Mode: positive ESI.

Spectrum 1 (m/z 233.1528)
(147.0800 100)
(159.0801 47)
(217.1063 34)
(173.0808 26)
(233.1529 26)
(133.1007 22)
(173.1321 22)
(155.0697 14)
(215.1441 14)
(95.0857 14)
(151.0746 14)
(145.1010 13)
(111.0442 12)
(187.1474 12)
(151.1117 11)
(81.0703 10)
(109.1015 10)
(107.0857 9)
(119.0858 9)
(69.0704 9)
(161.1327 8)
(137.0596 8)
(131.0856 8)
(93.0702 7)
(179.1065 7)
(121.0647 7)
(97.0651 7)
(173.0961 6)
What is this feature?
Composition C15H21O2+; not identified further. RT = 7.9 min.
Peak formulas, by exact mass: 69.0704 C5H9+ | 81.0703 C6H9+ | 93.0702 C7H9+ | 95.0857 C7H11+ | 97.0651 C6H9O+ | 107.0857 C8H11+ | 109.1015 C8H13+ | 111.0442 C6H7O2+ | 119.0858 C9H11+ | 121.0647 C8H9O+ | 131.0856 C10H11+ | 133.1007 C10H13+ | 137.0596 C8H9O2+ loss of C7H12 | 145.1010 C11H13+ loss of C4H8O2 | 147.0800 C10H11O+ loss of C5H10O | 151.0746 C9H11O2+ loss of C6H10 | 151.1117 C10H15O+ loss of C5H6O | 159.0801 C11H11O+ loss of C4H10O | 161.1327 C12H17+ loss of C3H4O2 | 173.0961 C12H13O+ loss of C3H8O | 173.1321 C13H17+ loss of C2H4O2 | 179.1065 C11H15O2+ loss of C4H6 | 187.1474 C14H19+ loss of CH2O2 | 233.1529 C15H21O2+ (precursor)

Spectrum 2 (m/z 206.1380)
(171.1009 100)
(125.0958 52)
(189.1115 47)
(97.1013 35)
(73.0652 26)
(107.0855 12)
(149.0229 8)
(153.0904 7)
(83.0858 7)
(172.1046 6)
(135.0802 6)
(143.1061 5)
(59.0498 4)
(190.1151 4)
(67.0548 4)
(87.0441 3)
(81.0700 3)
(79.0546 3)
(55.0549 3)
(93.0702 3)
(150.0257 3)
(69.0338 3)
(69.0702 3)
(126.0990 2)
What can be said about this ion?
Likely formula C9H16O4 ([M+NH4]+, ion C9H20NO4+). RT = 8.0 min.
Candidates for C9H16O4 [M+NH4]+, with the chance of each: Azelaic acid, O=C(O)CCCCCCCC(=O)O 36% | not listed 64%
Peak formulas, by exact mass: 59.0498 C3H7O+ | 73.0652 C4H9O+ | 83.0858 C6H11+ | 97.1013 C7H13+ | 107.0855 C8H11+ loss of CH9NO4 | 125.0958 C8H13O+ loss of CH7NO3 | 135.0802 C9H11O+ loss of H9NO3 | 143.1061 C8H15O2+ loss of CH5NO2 | 153.0904 C9H13O2+ loss of 2 H2O + NH3 | 171.1009 C9H15O3+ loss of H2O + NH3 | 189.1115 C9H17O4+ loss of NH3

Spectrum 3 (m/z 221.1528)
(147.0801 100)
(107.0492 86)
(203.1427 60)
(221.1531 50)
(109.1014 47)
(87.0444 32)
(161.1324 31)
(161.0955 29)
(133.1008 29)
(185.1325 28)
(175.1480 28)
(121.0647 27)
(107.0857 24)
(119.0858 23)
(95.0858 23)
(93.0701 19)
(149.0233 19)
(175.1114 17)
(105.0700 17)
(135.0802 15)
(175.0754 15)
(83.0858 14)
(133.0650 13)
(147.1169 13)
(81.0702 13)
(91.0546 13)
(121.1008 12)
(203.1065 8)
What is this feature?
Composition C14H21O2+; not identified further. RT = 8.1 min.
Peak formulas, by exact mass: 81.0702 C6H9+ | 83.0858 C6H11+ | 87.0444 C4H7O2+ | 91.0546 C7H7+ | 93.0701 C7H9+ | 95.0858 C7H11+ | 105.0700 C8H9+ | 107.0492 C7H7O+ | 107.0857 C8H11+ | 109.1014 C8H13+ | 119.0858 C9H11+ | 121.0647 C8H9O+ | 121.1008 C9H13+ | 133.0650 C9H9O+ loss of C5H12O | 133.1008 C10H13+ loss of C4H8O2 | 135.0802 C9H11O+ loss of C5H10O | 147.0801 C10H11O+ loss of C4H10O | 147.1169 C11H15+ loss of C3H6O2 | 161.0955 C11H13O+ loss of C3H8O | 161.1324 C12H17+ loss of C2H4O2 | 175.1114 C12H15O+ loss of C2H6O | 175.1480 C13H19+ loss of CH2O2 | 185.1325 C14H17+ loss of 2 H2O | 203.1427 C14H19O+ loss of H2O | 221.1531 C14H21O2+ (precursor)

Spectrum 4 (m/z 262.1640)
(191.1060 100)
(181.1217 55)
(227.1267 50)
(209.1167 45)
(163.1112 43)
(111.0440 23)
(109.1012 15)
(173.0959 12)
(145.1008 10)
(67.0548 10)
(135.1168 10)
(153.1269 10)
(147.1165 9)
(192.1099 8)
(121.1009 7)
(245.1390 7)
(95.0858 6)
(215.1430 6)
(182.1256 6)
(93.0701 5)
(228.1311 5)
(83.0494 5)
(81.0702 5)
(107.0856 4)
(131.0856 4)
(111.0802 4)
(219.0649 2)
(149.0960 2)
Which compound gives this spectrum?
Likely formula C12H20O5 ([M+NH4]+, ion C12H24NO5+). RT = 8.1 min.
Candidates for C12H20O5 [M+NH4]+, with the chance of each: 4-Oxododecanedioic acid, O=C(O)CCCCCCCC(=O)CCC(=O)O 30% | 6-Oxododecanedioic acid, O=C(O)CCCCCC(=O)CCCCC(=O)O 4% | not listed 66%
Peak formulas, by exact mass: 67.0548 C5H7+ | 81.0702 C6H9+ | 83.0494 C5H7O+ | 93.0701 C7H9+ | 95.0858 C7H11+ | 107.0856 C8H11+ | 109.1012 C8H13+ | 111.0440 C6H7O2+ | 121.1009 C9H13+ | 131.0856 C10H11+ | 135.1168 C10H15+ | 145.1008 C11H13+ | 147.1165 C11H15+ | 153.1269 C10H17O+ | 163.1112 C11H15O+ loss of CH9NO4 | 173.0959 C12H13O+ loss of H11NO4 | 181.1217 C11H17O2+ loss of CH7NO3 | 191.1060 C12H15O2+ loss of H9NO3 | 209.1167 C12H17O3+ loss of 2 H2O + NH3 | 227.1267 C12H19O4+ loss of H2O + NH3 | 245.1390 C12H21O5+ loss of NH3

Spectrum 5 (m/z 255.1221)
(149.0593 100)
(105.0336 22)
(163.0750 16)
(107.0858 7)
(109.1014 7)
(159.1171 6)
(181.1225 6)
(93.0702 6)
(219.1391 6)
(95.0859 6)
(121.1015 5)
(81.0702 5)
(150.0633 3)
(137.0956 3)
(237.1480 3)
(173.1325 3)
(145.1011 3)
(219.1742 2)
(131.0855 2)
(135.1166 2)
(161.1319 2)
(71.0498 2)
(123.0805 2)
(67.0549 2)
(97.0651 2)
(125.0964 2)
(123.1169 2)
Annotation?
Best ion formula, uncertain: C13H19O5+. RT = 8.1 min.
Candidates for C13H18O5 [M+H]+, with the chance of each: 2-[2-(2-hydroxyethoxy)ethoxy]ethyl benzoate, O=C(OCCOCCOCCO)c1ccccc1 14% | not listed 86%
Peak formulas, by exact mass: 81.0702 C6H9+ | 93.0702 C7H9+ | 95.0859 C7H11+ | 105.0336 C7H5O+ | 107.0858 C8H11+ | 109.1014 C8H13+ | 121.1015 C9H13+ | 149.0593 C9H9O2+ | 159.1171 C12H15+ loss of CH4O5 | 163.0750 C10H11O2+ loss of C3H8O3 | 181.1225 C11H17O2+ loss of C2H2O3

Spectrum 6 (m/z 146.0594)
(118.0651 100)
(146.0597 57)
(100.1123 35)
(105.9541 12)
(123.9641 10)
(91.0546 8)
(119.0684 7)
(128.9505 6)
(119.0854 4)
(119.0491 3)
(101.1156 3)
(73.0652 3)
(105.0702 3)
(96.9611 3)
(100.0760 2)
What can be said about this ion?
Composition C9H8NO+; not identified further. Class: Indoles and derivatives. RT = 8.1 min.
Peak formulas, by exact mass: 91.0546 C7H7+ loss of C2HNO | 118.0651 C8H8N+ loss of CO | 146.0597 C9H8NO+ (precursor)

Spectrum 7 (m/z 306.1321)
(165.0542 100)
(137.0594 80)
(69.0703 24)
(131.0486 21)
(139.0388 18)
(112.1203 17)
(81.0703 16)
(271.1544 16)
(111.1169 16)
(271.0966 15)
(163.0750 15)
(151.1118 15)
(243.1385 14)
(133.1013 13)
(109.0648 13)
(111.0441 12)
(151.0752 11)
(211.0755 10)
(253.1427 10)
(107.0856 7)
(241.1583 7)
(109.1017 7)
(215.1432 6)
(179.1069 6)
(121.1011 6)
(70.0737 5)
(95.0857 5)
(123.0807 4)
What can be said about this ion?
Likely formula C16H16O5 ([M+NH4]+, ion C16H20NO5+). RT = 8.1 min.
Candidates for C16H16O5 [M+NH4]+, with the chance of each: COc1ccc(C2COc3cc(O)c(O)cc3C2)cc1O (in silico) 10% | not listed 90%
Peak formulas, by exact mass: 69.0703 C5H9+ | 81.0703 C6H9+ | 95.0857 C7H11+ | 107.0856 C8H11+ | 109.0648 C7H9O+ | 109.1017 C8H13+ | 111.0441 C6H7O2+ | 111.1169 C8H15+ | 121.1011 C9H13+ | 123.0807 C8H11O+ | 131.0486 C9H7O+ | 133.1013 C10H13+ | 137.0594 C8H9O2+ | 139.0388 C7H7O3+ | 151.0752 C9H11O2+ | 151.1118 C10H15O+ | 163.0750 C10H11O2+ | 165.0542 C9H9O3+ | 179.1069 C11H15O2+ | 211.0755 C14H11O2+ loss of C2H9NO3 | 215.1432 C15H19O+ loss of CHNO4 | 271.0966 C16H15O4+ loss of H2O + NH3

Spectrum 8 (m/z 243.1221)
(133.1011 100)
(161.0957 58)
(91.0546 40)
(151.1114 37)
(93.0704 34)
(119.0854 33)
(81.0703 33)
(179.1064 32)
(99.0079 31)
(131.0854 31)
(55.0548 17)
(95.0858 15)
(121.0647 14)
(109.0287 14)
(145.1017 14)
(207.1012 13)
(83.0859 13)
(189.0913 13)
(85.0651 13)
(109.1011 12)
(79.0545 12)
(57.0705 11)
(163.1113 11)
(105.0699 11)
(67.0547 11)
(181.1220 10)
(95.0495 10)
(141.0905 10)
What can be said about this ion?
Likely formula C12H18O5 ([M+H]+, ion C12H19O5+). RT = 8.3 min.
Peak formulas, by exact mass: 55.0548 C4H7+ | 57.0705 C4H9+ | 67.0547 C5H7+ | 79.0545 C6H7+ | 81.0703 C6H9+ | 83.0859 C6H11+ | 85.0651 C5H9O+ | 91.0546 C7H7+ | 93.0704 C7H9+ | 95.0495 C6H7O+ | 95.0858 C7H11+ | 99.0079 C4H3O3+ | 105.0699 C8H9+ | 109.0287 C6H5O2+ | 109.1011 C8H13+ | 119.0854 C9H11+ | 121.0647 C8H9O+ | 131.0854 C10H11+ | 133.1011 C10H13+ | 141.0905 C8H13O2+ | 145.1017 C11H13+ loss of CH6O5 | 151.1114 C10H15O+ loss of C2H4O4 | 161.0957 C11H13O+ loss of CH6O4 | 163.1113 C11H15O+ loss of CH4O4 | 179.1064 C11H15O2+ loss of CH2O2 + H2O | 181.1220 C11H17O2+ loss of CH2O3 | 189.0913 C12H13O2+ loss of 3 H2O | 207.1012 C12H15O3+ loss of 2 H2O

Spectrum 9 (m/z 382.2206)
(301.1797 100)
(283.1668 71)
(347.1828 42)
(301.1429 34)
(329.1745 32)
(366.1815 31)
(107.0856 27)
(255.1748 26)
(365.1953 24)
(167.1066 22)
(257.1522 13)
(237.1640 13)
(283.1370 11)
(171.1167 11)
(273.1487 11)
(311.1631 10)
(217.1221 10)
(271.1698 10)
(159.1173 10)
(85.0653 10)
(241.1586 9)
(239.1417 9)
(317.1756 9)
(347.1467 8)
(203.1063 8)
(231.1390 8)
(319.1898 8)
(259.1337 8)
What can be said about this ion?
Likely formula C20H28O6 ([M+NH4]+, ion C20H32NO6+). RT = 8.3 min.
Peak formulas, by exact mass: 85.0653 C5H9O+ | 107.0856 C8H11+ | 159.1173 C12H15+ | 167.1066 C10H15O2+ | 171.1167 C13H15+ | 203.1063 C13H15O2+ | 217.1221 C14H17O2+ | 237.1640 C18H21+ | 241.1586 C17H21O+ | 255.1748 C18H23O+ | 271.1698 C18H23O2+ | 273.1487 C17H21O3+ | 301.1429 C18H21O4+ loss of C2H11NO2 | 301.1797 C19H25O3+ loss of CH7NO3 | 311.1631 C20H23O3+ loss of H9NO3 | 317.1756 C19H25O4+ loss of CH7NO2 | 319.1898 C19H27O4+ loss of CH5NO2 | 329.1745 C20H25O4+ loss of 2 H2O + NH3 | 365.1953 C20H29O6+ loss of NH3

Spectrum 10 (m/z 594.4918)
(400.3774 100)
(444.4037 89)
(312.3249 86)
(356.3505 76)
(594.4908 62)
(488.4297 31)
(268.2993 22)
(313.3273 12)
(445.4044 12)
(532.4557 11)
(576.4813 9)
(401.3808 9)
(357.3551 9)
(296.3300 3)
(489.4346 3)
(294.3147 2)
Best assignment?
C32H68NO8+ fits the precursor and fragments; [M+H]+ of C32H67NO8. Structure not assigned. RT = 8.3 min.
Peak formulas, by exact mass: 268.2993 C18H38N+ | 312.3249 C20H42NO+ | 356.3505 C22H46NO2+ | 400.3774 C24H50NO3+ | 444.4037 C26H54NO4+ | 488.4297 C28H58NO5+ | 532.4557 C30H62NO6+ loss of C2H6O2 | 576.4813 C32H66NO7+ loss of H2O | 594.4908 C32H68NO8+ (precursor)

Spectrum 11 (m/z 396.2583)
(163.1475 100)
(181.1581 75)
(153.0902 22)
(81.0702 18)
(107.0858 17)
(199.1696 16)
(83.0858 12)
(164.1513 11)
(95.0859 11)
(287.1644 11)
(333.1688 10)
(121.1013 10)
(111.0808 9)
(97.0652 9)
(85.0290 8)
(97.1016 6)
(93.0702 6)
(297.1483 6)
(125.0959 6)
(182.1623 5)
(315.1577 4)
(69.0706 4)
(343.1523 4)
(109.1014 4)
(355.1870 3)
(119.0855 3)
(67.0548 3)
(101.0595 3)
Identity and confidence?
Likely formula C18H34O8 ([M+NH4]+, ion C18H38NO8+). Class: Fatty Acyls. RT = 8.4 min.
Peak formulas, by exact mass: 69.0706 C5H9+ | 81.0702 C6H9+ | 83.0858 C6H11+ | 85.0290 C4H5O2+ | 93.0702 C7H9+ | 95.0859 C7H11+ | 97.0652 C6H9O+ | 97.1016 C7H13+ | 107.0858 C8H11+ | 111.0808 C7H11O+ | 121.1013 C9H13+ | 125.0959 C8H13O+ | 153.0902 C9H13O2+ | 163.1475 C12H19+ | 181.1581 C12H21O+ | 199.1696 C12H23O2+

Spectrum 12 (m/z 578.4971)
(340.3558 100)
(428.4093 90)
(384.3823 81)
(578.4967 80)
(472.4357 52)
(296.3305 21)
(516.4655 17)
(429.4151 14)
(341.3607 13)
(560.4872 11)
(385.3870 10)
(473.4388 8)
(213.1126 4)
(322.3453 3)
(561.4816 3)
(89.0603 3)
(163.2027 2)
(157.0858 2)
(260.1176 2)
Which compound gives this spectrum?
Best formula C32H67NO7 as [M+H]+; not identified further. RT = 8.5 min.
Peak formulas, by exact mass: 296.3305 C20H42N+ | 340.3558 C22H46NO+ | 384.3823 C24H50NO2+ | 428.4093 C26H54NO3+ | 472.4357 C28H58NO4+ | 560.4872 C32H66NO6+ loss of H2O | 578.4967 C32H68NO7+ (precursor)

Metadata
Listed for the study as a whole: Bacteria, Fungi
Acquired on: Q Exactive Plus
Material: building material coupon swab
Setting: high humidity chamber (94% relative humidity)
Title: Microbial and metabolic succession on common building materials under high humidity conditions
